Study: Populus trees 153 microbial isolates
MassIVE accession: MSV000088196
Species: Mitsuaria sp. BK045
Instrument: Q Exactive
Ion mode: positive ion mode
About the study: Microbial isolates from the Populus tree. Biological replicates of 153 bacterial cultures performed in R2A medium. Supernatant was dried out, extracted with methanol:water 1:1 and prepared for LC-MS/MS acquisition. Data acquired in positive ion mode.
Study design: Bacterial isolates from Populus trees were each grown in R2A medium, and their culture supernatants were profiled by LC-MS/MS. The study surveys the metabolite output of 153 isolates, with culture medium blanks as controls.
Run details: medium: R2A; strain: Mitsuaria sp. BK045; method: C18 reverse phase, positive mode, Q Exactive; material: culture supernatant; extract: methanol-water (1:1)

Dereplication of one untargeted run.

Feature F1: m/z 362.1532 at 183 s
158.0966; 100 "C11H12N+" | 196.0758; 21 | 185.1074; 21 "C12H13N2+" | 184.0606; 12 | 202.0711; 12 | 184.0758; 11 | 345.1269; 8 "C18H21N2O3S+ loss of NH3" | 159.0588; 7 "C6H11N2OS+" | 159.0999; 6 | 205.0643; 6 | 297.1446; 6 | 170.0602; 5 | 168.0809; 5 | 157.0609; 4 "C6H9N2O3+"
Best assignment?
Likely formula C18H23N3O3S ([M+H]+, ion C18H24N3O3S+). Likely class: Carboxylic acids and derivatives. (p = 0.98).
Structure candidates for C18H23N3O3S [M+H]+, most likely first: CSCCC(NC(=O)C1Cc2c([nH]c3ccccc23)C(C)N1)C(=O)O (in silico), p=18%; something else, p=82%

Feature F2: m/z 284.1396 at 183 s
130.0652; 100 "C9H8N+ indolylmethyl (quinolinium)" | 284.1395; 28 "precursor" | 170.0602; 13 "C11H8NO+" | 132.0808; 9 "C9H10N+" | 131.0685; 5 | 153.0660; 3 "C7H9N2O2+" | 115.0867; 3 "C5H11N2O+"
What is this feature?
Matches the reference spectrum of cyclo(L-Trp-L-Pro). Formula C16H17N3O2, ion [M+H]+, structure O=C1NC(Cc2c[nH]c3ccccc23)C(=O)N2CCCC12. A positional isomer or stereoisomer could give the same spectrum. (Organic acids and derivatives > Carboxylic acids and derivatives)

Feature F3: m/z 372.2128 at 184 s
213.1236; 100 "C10H17N2O3+" | 215.1394; 41 "C10H19N2O3+" | 326.2078; 38 "C16H28N3O4+ loss of CH2O2" | 241.1186; 37 "C11H17N2O4+" | 156.1021; 26 "C8H14NO2+" | 169.1337; 23 "C9H17N2O+" | 185.1285; 20 "C9H17N2O2+" | 372.2133; 18 "precursor" | 197.1286; 16 "C10H17N2O2+" | 259.1292; 15 "C11H19N2O5+" | 132.1021; 11 "C6H14NO2+" | 189.1237; 9 "C8H17N2O3+" | 201.1389; 9 "C13H17N2+" | 214.1269; 8
Identity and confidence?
Likely formula C17H29N3O6 ([M+H]+, ion C17H30N3O6+). Likely class: Carboxylic acids and derivatives. (p = 0.96)

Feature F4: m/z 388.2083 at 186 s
229.1186; 100 "C10H17N2O4+" | 243.1342; 43 "C11H19N2O4+" | 185.1286; 12 "C9H17N2O2+" | 183.1131; 7 "C9H15N2O2+" | 213.1236; 7 "C10H17N2O3+" | 132.1020; 7 "C6H14NO2+" | 257.1134; 6 "C11H17N2O5+" | 230.1222; 6 | 157.0610; 6 "C6H9N2O3+" | 199.1079; 6 "C9H15N2O3+" | 199.1444; 6 "C10H19N2O2+" | 130.0500; 5 "C5H8NO3+" | 141.1024; 4 "C7H13N2O+" | 211.1078; 4 "C10H15N2O3+"
Identity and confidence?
Likely formula C17H29N3O7 ([M+H]+, ion C17H30N3O7+). (p = 0.99)

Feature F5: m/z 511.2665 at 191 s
511.2669; 100 "precursor" | 364.1984; 11 "C17H26N5O4+" | 476.2299; 10 "C26H30N5O4+ loss of H2O + NH3" | 243.1133; 8 "C14H15N2O2+" | 199.1191; 6 "C8H15N4O2+" | 283.1556; 6 "C16H19N4O+" | 215.1181; 5 "C13H15N2O+" | 493.2564; 5 "C26H33N6O4+ loss of H2O" | 346.1877; 4 "C17H24N5O3+" | 408.1924; 4 "C23H26N3O4+" | 494.2368; 4 | 112.0758; 4 "C6H10NO+" | 140.0820; 3 "C6H10N3O+" | 329.1617; 3 "C17H21N4O3+"
Which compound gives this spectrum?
Likely formula C26H34N6O5 ([M+H]+, ion C26H35N6O5+). Likely class: Polypeptides. (p = 0.98)

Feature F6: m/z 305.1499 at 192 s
112.0758; 100 "C6H10NO+" | 192.1021; 95 "C11H14NO2+" | 140.0707; 77 "C7H10NO2+" | 146.0965; 17 "C10H12N+" | 112.1122; 13 "C7H14N+" | 120.0809; 4 "C8H10N+" | 193.1055; 4 | 144.0446; 4 | 141.0740; 3 | 259.1812; 3 | 116.0708; 3 | 249.1236; 3 | 113.0791; 3 | 305.1491; 2 "precursor"
Best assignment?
Likely formula C16H20N2O4 ([M+H]+, ion C16H21N2O4+). Likely class: Carboxylic acids and derivatives. (p = 0.99).
Structure candidates for C16H20N2O4 [M+H]+, most likely first: CC(=O)N1CCCC1C(=O)NC(Cc1ccccc1)C(=O)O, p=28%; CC(=O)NC(Cc1ccccc1)C(=O)N1CCCC1C(=O)O, p=6%; something else, p=66%

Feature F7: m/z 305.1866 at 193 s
192.1021; 100 "C11H14NO2+" | 112.0758; 40 "C6H10NO+" | 140.0707; 39 "C7H10NO2+" | 146.0966; 18 "C10H12N+" | 305.1863; 16 "precursor" | 112.1122; 16 "C7H14N+" | 193.1055; 7 | 259.1810; 3 | 120.0809; 3 | 249.1235; 3 | 144.0446; 3
Identity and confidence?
Likely formula C17H24N2O3 ([M+H]+, ion C17H25N2O3+). Likely class: Carboxylic acids and derivatives. (p = 0.93)

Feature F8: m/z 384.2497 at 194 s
112.0758; 100 "C6H10NO+" | 225.1600; 63 "C12H21N2O2+" | 253.1549; 22 "C13H21N2O3+" | 179.1544; 17 "C11H19N2+" | 235.1444; 14 "C13H19N2O2+" | 197.1651; 11 "C11H21N2O+" | 207.1494; 11 "C12H19N2O+" | 384.2496; 11 "precursor" | 245.1863; 7 "C12H25N2O3+" | 226.1637; 4 | 113.0791; 4 | 366.2395; 2 | 287.1967; 2
What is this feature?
Likely formula C19H33N3O5 ([M+H]+, ion C19H34N3O5+). Likely class: Carboxylic acids and derivatives. (p = 0.99)
